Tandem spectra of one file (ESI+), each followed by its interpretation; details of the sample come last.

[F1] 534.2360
404.2271;4.2
369.1564;12.5 = C19H21N4O4+ (loss of C9H11NO2)
352.1655;6.7 = C20H22N3O3+ (loss of C8H10N2O3)
341.1597;5.3
335.1382;12.9
194.1466;4.9
187.0865;25.7 = C11H11N2O+
169.0762;5.0 = C11H9N2+
166.0864;8.8 = C9H12NO2+
159.0918;100.0 = C10H11N2+
146.0602;5.8 = C9H8NO+
144.0805;9.4 = C10H10N+
132.0805;22.3 = C9H10N+
130.0653;15.0 = C9H8N+
120.0810;31.7 = C8H10N+
103.1046;4.0
Result: Ion C28H32N5O6+, likely [M+H]+ of C28H31N5O6; structure open. Confidence 0.97. RT = 295 s.
Ranked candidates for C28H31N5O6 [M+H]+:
  CC(NC(=O)C1CCC(=O)N1)C(=O)NC(Cc1c[nH]c2ccccc12)C(=O)NC(Cc1ccccc1)C(=O)O (in silico) (17%)
  not listed (83%)

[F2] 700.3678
458.2391;9.0
373.1503;19.6
316.1290;4.4 = C16H18N3O4+
259.1079;17.0 = C14H15N2O3+
231.1132;12.2 = C13H15N2O2+
215.1392;83.4 = C10H19N2O3+
120.0811;16.1 = C8H10N+
86.0965;32.6 = C5H12N+
70.0653;100.0 = C4H8N+
Result: Ion C34H50N7O9+, likely [M+H]+ of C34H49N7O9; structure open. Confidence 0.95. RT = 298 s.
Ranked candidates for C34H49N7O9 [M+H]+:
  CCC(C)C(NC(=O)CNC(=O)CNC(=O)C(Cc1ccccc1)NC(=O)C1CCC(=O)N1)C(=O)N1CCCC1C(=O)NC(C(=O)O)C(C)C (in silico) (16%)
  CC(C)CC(NC(=O)CNC(=O)CNC(=O)C(Cc1ccccc1)NC(=O)C1CCC(=O)N1)C(=O)N1CCCC1C(=O)NC(C(=O)O)C(C)C (in silico) (6%)
  not listed (78%)

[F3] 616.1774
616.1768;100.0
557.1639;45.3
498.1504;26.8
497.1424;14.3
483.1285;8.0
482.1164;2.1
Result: Unknown. RT = 365 s

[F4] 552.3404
263.9746;5.7
229.1548;81.3 = C11H21N2O3+
142.0260;4.9
114.0208;5.4
84.0447;5.7 = C4H6NO+
78.1061;4.9
77.0370;5.0
72.0808;33.4 = C4H10N+
70.0652;100.0 = C4H8N+
Result: Composition C27H46N5O7+; not identified further. Confidence 0.91. RT = 304 s

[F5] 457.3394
326.2419;6.8
231.1719;20.1
227.1750;18.3 = C12H23N2O2+
199.1807;15.8 = C11H23N2O+
185.1641;4.9 = C10H21N2O+
97.9691;4.2
86.0965;100.0 = C5H12N+
74.0599;4.7 = C3H8NO+
72.0809;29.7 = C4H10N+
Result: Ion C23H45N4O5+, likely [M+H]+ of C23H44N4O5; structure open. Confidence 0.97. RT = 278 s

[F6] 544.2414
413.1458;11.7 = C20H21N4O6+ (loss of C6H13NO2)
395.1339;11.0 = C20H19N4O5+ (loss of C6H15NO3)
385.1505;9.0 = C19H21N4O5+ (loss of C7H13NO3)
318.1813;9.0 = C17H24N3O3+
301.1548;6.4 = C17H21N2O3+
187.0870;13.6 = C11H11N2O+
170.0599;9.6 = C11H8NO+
159.0918;100.0 = C10H11N2+
144.0809;5.3 = C10H10N+
132.1020;6.8 = C6H14NO2+
132.0810;19.8 = C9H10N+
130.0654;15.5 = C9H8N+
86.0965;25.1 = C5H12N+
Result: Ion C26H34N5O8+, likely [M+H]+ of C26H33N5O8; structure open. Confidence 0.99. RT = 283 s

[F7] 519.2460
388.1513;4.1 = C19H22N3O6+ (loss of C6H13NO2)
279.1705;12.2 = C15H23N2O3+
132.1018;4.4 = C6H14NO2+
120.0810;100.0 = C8H10N+
86.0965;20.8 = C5H12N+
84.0444;13.0 = C4H6NO+
Result: Ion C25H35N4O8+, likely [M+H]+ of C25H34N4O8; structure open. Likely class: Polypeptides. Confidence 0.97. RT = 277 s.
Ranked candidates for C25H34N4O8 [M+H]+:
  CC(C)CC(NC(=O)C(Cc1ccccc1)NC(=O)C(CCC(=O)O)NC(=O)C1CCC(=O)N1)C(=O)O (in silico) (17%)
  not listed (83%)

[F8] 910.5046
583.2872;4.8
486.2352;20.8
458.2388;11.4
425.2760;7.2
373.1508;10.0
316.1292;9.5 = C16H18N3O4+
288.1353;4.7 = C15H18N3O3+
259.1080;23.3 = C14H15N2O3+
231.1137;13.7 = C13H15N2O2+
229.1547;26.4 = C11H21N2O3+
169.1338;37.0 = C9H17N2O+
120.0811;10.7 = C8H10N+
86.0965;32.5 = C5H12N+
70.0653;100.0 = C4H8N+
Result: Ion C45H68N9O11+, likely [M+H]+ of C45H67N9O11; structure open. Confidence 0.92. RT = 326 s

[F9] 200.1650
200.1643;14.8 = precursor
183.1378;21.3 = C11H19O2+ (loss of NH3)
176.9717;16.5
165.1277;24.8 = C11H17O+ (loss of H2O + NH3)
158.9615;13.7
153.9562;9.2
147.1172;31.2 = C11H15+ (loss of 2 H2O + NH3)
146.9613;35.0
135.9457;19.7
128.9509;57.2
123.1168;11.2 = C9H15+ (loss of C2H7NO2)
121.1005;7.7 = C9H13+ (loss of C2H9NO2)
119.0859;9.0 = C9H11+ (loss of C2H11NO2)
114.9720;11.2
105.0698;7.9 = C8H9+ (loss of C3H13NO2)
95.0856;94.9 = C7H11+ (loss of C4H11NO2)
91.0543;13.7 = C7H7+ (loss of C4H15NO2)
90.9475;10.3
85.0649;35.3 = C5H9O+ (loss of C6H13NO)
83.0853;7.8 = C6H11+ (loss of C5H11NO2)
81.0699;100.0 = C6H9+ (loss of C5H13NO2)
72.9372;10.9
71.0492;16.3 = C4H7O+ (loss of C7H15NO)
69.0698;28.2 = C5H9+ (loss of C6H13NO2)
67.0543;36.8 = C5H7+ (loss of C6H15NO2)
57.0701;9.1 = C4H9+ (loss of C7H13NO2)
55.9347;28.1
55.0546;11.9 = C4H7+ (loss of C7H15NO2)
Result: Composition C11H22NO2+; not identified further. Confidence 0.96. RT = 306 s

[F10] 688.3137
557.2170;19.6 = C26H33N6O6S+ (loss of C6H13NO2)
529.2210;12.2
371.1371;20.5
318.1806;16.0
318.1264;11.3
301.1550;10.0
240.0985;14.7
195.0768;4.7 = C9H11N2O3+
170.0600;4.7
159.0919;100.0 = C10H11N2+
144.0811;11.6 = C10H10N+
132.0809;23.6 = C9H10N+
130.0653;12.9 = C9H8N+
129.0658;15.6 = C5H9N2O2+
104.0530;35.5 = C4H10NS+
86.0963;6.8 = C5H12N+
84.0446;36.3 = C4H6NO+
61.0109;10.8 = C2H5S+
56.0499;27.2 = C3H6N+
Result: Ion C32H46N7O8S+, likely [M+H]+ of C32H45N7O8S; structure open. Confidence 0.99. RT = 294 s.
Ranked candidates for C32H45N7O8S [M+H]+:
  CSCCC(NC(=O)C(CCC(N)=O)NC(=O)C1CCC(=O)N1)C(=O)NC(Cc1c[nH]c2ccccc12)C(=O)NC(CC(C)C)C(=O)O (in silico) (14%)
  CCC(C)C(NC(=O)C(Cc1c[nH]c2ccccc12)NC(=O)C(CCSC)NC(=O)C(CCC(N)=O)NC(=O)C1CCC(=O)N1)C(=O)O (in silico) (6%)
  not listed (80%)

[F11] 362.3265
362.3266;100.0 = precursor
300.2897;46.9 = C18H38NO2+ (loss of C2H6O2)
256.2629;7.1 = C16H34NO+ (loss of C4H10O3)
146.1175;9.5 = C7H16NO2+
132.1018;8.4 = C6H14NO2+
88.0756;5.4 = C4H10NO+
86.0965;5.7 = C5H12N+
70.0652;12.2 = C4H8N+
58.0653;4.4 = C3H8N+
57.0700;3.9 = C4H9+
Result: Composition C20H44NO4+; not identified further. Likely class: Organonitrogen compounds. Confidence 0.93. RT = 360 s

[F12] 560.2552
429.1586;5.7 = C21H25N4O4S+ (loss of C6H13NO2)
318.1808;12.4 = C17H24N3O3+
301.1546;6.0
218.8469;4.4
187.0863;15.0 = C11H11N2O+
170.0600;4.9
167.0814;11.6 = C8H11N2O2+
159.0918;100.0 = C10H11N2+
132.1022;4.1 = C6H14NO2+
132.0809;16.9 = C9H10N+
130.0650;7.3 = C9H8N+
89.0638;4.0
86.0964;28.9 = C5H12N+
84.0446;6.2 = C4H6NO+
56.0498;5.3 = C3H6N+
Result: Ion C27H38N5O6S+, likely [M+H]+ of C27H37N5O6S; structure open. Confidence 0.96. RT = 305 s.
Ranked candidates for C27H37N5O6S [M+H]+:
  CCC(C)C(NC(=O)C(Cc1c[nH]c2ccccc12)NC(=O)C(CCSC)NC(=O)C1CCC(=O)N1)C(=O)O (in silico) (18%)
  not listed (82%)

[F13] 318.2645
318.2644;100.0 = precursor
270.2423;14.2 = C16H32NO2+ (loss of CH4O2)
267.7972;5.4
135.9257;5.4
116.0709;5.8 = C5H10NO2+
73.0285;94.0 = C3H5O2+
70.0652;5.0 = C4H8N+
60.0447;5.9 = C2H6NO+
57.0701;7.0 = C4H9+
Result: Tentative composition C17H36NO4+. Confidence 0.88. RT = 368 s

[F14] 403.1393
403.1392;100.0 = precursor
388.1143;9.0
373.0919;90.5 = C19H17O8+ (loss of C2H6)
358.0674;6.6
355.0818;6.0 = C19H15O7+ (loss of C2H8O)
330.0717;5.1
327.0880;8.0 = C18H15O6+ (loss of C3H8O2)
301.0714;6.6 = C16H13O6+ (loss of C5H10O2)
283.8370;4.5
211.0235;10.0 = C9H7O6+ (loss of C12H16O2)
183.0304;9.3
172.9369;4.7
119.0493;39.7 = C8H7O+
Result: Ion C21H23O8+, likely [M+H]+ of C21H22O8; structure open. Confidence 0.96. RT = 365 s.
Ranked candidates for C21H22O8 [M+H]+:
  COc1ccc(OC)c(-c2cc(=O)c3c(OC)c(OC)c(OC)c(OC)c3o2)c1 (13%)
  Nobiletin, COc1ccc(-c2cc(=O)c3c(OC)c(OC)c(OC)c(OC)c3o2)cc1OC (7%)
  2-(2,6-dimethoxyphenyl)-5,6,7,8-tetramethoxychromen-4-one, COc1cccc(OC)c1-c1cc(=O)c2c(OC)c(OC)c(OC)c(OC)c2o1 (5%)
  Hexamethylquercetagetin, COc1ccc(-c2oc3cc(OC)c(OC)c(OC)c3c(=O)c2OC)cc1OC (5%)
  not listed (70%)

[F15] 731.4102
517.2773;47.6 = C25H37N6O6+
489.2803;9.8
472.2524;9.0 = C19H34N7O7+
370.2079;6.8
362.2097;6.6 = C20H24N7+
242.1504;10.1 = C11H20N3O3+
231.1130;8.6 = C13H15N2O2+
215.1393;14.6 = C10H19N2O3+
143.1183;10.2 = C7H15N2O+
129.0661;8.8 = C5H9N2O2+
120.0807;17.3 = C8H10N+
101.0712;27.3 = C4H9N2O+
86.0965;100.0 = C5H12N+
84.0444;22.9 = C4H6NO+
76.9621;4.9
72.0809;4.5 = C4H10N+
70.0652;54.2 = C4H8N+
56.9041;5.1
Result: Ion C35H55N8O9+, likely [M+H]+ of C35H54N8O9; structure open. Confidence 0.96. RT = 277 s

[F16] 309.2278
257.8773;8.1
188.0514;6.9
175.1338;11.6 = C9H19O3+ (loss of C6H14O3)
174.9600;7.6
163.1748;7.7
123.0114;6.6
117.0911;16.1 = C6H13O2+ (loss of C9H20O4)
59.0494;100.0 = C3H7O+
Result: Ion C15H33O6+, likely [M+H]+ of C15H32O6; structure open. Confidence 0.96. RT = 297 s.
Ranked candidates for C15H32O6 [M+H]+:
  PPG (5), CC(O)COC(C)COC(C)COC(C)COC(C)CO (30%)
  not listed (70%)

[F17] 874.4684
674.3511;12.9 = C32H48N7O9+
464.2155;19.9
212.1034;16.6 = C9H14N3O3+
184.1081;4.6 = C8H14N3O2+
183.1492;8.7 = C10H19N2O+
173.1290;8.3 = C8H17N2O2+
167.0815;8.4 = C8H11N2O2+
120.0811;8.7 = C8H10N+
86.0965;7.4 = C5H12N+
70.0653;100.0 = C4H8N+
Result: Ion C41H64N9O12+, likely [M+H]+ of C41H63N9O12; structure open. Confidence 0.97. RT = 274 s

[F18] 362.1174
362.1172;100.0 = precursor
305.8789;5.8
298.1543;27.0 = C17H20N3O2+ (loss of O2S)
256.1629;5.6
244.7600;6.5
240.1071;5.0
214.0537;8.3 = C9H12NO3S+ (loss of C8H8N2O)
196.8657;5.7
195.0229;17.7
168.1020;70.0 = C9H14NO2+ (loss of C8H6N2O2S)
166.0868;11.3 = C9H12NO2+ (loss of C8H8N2O2S)
151.0998;15.1 = C9H13NO+•
150.0912;34.2 = C9H12NO+
149.0710;52.5 = C8H9N2O+
136.0756;17.2 = C8H10NO+
134.0478;5.8
120.0811;57.7 = C8H10N+
93.0701;21.4 = C7H9+
Result: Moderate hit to Omeprazole sulfone, COc1ccc2[nH]c(S(=O)(=O)Cc3ncc(C)c(OC)c3C)nc2c1; C17H19N3O4S as [M+H]+. The formula is firmer than the structure. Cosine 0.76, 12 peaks. RT = 295 s

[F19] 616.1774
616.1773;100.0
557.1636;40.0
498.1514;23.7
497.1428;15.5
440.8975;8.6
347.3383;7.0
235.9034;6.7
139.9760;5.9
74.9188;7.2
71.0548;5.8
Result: No confident match or formula. RT = 369 s

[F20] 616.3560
565.1356;4.0
499.8411;4.2
374.2278;8.8 = C17H32N3O6+
356.2221;6.0
338.2080;7.9 = C17H28N3O4+
261.1457;7.3 = C11H21N2O5+
243.1333;50.1
215.1391;38.3 = C10H19N2O3+
197.1282;13.8 = C10H17N2O2+
170.1182;4.0 = C9H16NO2+
132.1021;8.8 = C6H14NO2+
129.0658;10.2 = C5H9N2O2+
102.0550;16.0 = C4H8NO2+
86.0965;100.0 = C5H12N+
84.0442;22.9 = C4H6NO+
70.0652;5.2 = C4H8N+
69.0701;4.4 = C5H9+
Result: Ion C28H50N5O10+, likely [M+H]+ of C28H49N5O10; structure open. Confidence 0.99. RT = 272 s

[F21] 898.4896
898.4877;10.9 = precursor
767.3937;7.6 = C34H55N8O12+ (loss of C6H13NO2)
754.4335;6.0
654.3073;4.7 = C23H44N9O13+
438.2339;5.2
197.1285;4.6 = C10H17N2O2+
169.1339;8.6 = C9H17N2O+
155.0811;4.3 = C7H11N2O2+
127.0867;5.1 = C6H11N2O+
126.0550;5.5 = C6H8NO2+
98.0602;4.8 = C5H8NO+
86.0965;4.2 = C5H12N+
72.0809;11.4 = C4H10N+
70.0653;100.0 = C4H8N+
Result: Ion C40H68N9O14+, likely [M+H]+ of C40H67N9O14; structure open. Likely class: Polypeptides. Confidence 0.91. RT = 268 s

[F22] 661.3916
544.3092;4.3
526.3032;6.8 = C28H40N5O5+ (loss of C5H13NO3)
415.2552;58.0 = C19H35N4O6+
299.1712;8.8
298.1772;8.4 = C14H24N3O4+
280.1654;10.3 = C14H22N3O3+
247.1434;4.4
231.1707;5.3 = C11H23N2O3+
219.1490;6.8 = C13H19N2O+
215.1389;6.3 = C10H19N2O3+
185.0921;22.5 = C8H13N2O3+
173.1286;14.7 = C8H17N2O2+
167.0818;18.6 = C8H11N2O2+
157.0974;17.2 = C7H13N2O2+
143.1180;8.1 = C7H15N2O+
120.0810;34.5 = C8H10N+
101.0711;14.2 = C4H9N2O+
86.0965;49.0 = C5H12N+
84.0445;9.1 = C4H6NO+
72.0809;20.5 = C4H10N+
70.0652;100.0 = C4H8N+
Result: Ion C33H53N6O8+, likely [M+H]+ of C33H52N6O8; structure open. Likely class: Polypeptides. Confidence 0.92. RT = 276 s.
Ranked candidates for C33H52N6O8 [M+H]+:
  CCC(C)C(NC(=O)C(CO)NC(=O)C1CCCN1C(=O)C(Cc1ccccc1)NC(=O)C(N)C(C)C)C(=O)NC(C(=O)O)C(C)C (in silico) (16%)
  CC(C)CC(NC(=O)C(CO)NC(=O)C1CCCN1C(=O)C(Cc1ccccc1)NC(=O)C(N)C(C)C)C(=O)NC(C(=O)O)C(C)C (in silico) (3%)
  not listed (81%)

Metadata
Organism or sample type: Homo sapiens
Instrument: Q Exactive
Sample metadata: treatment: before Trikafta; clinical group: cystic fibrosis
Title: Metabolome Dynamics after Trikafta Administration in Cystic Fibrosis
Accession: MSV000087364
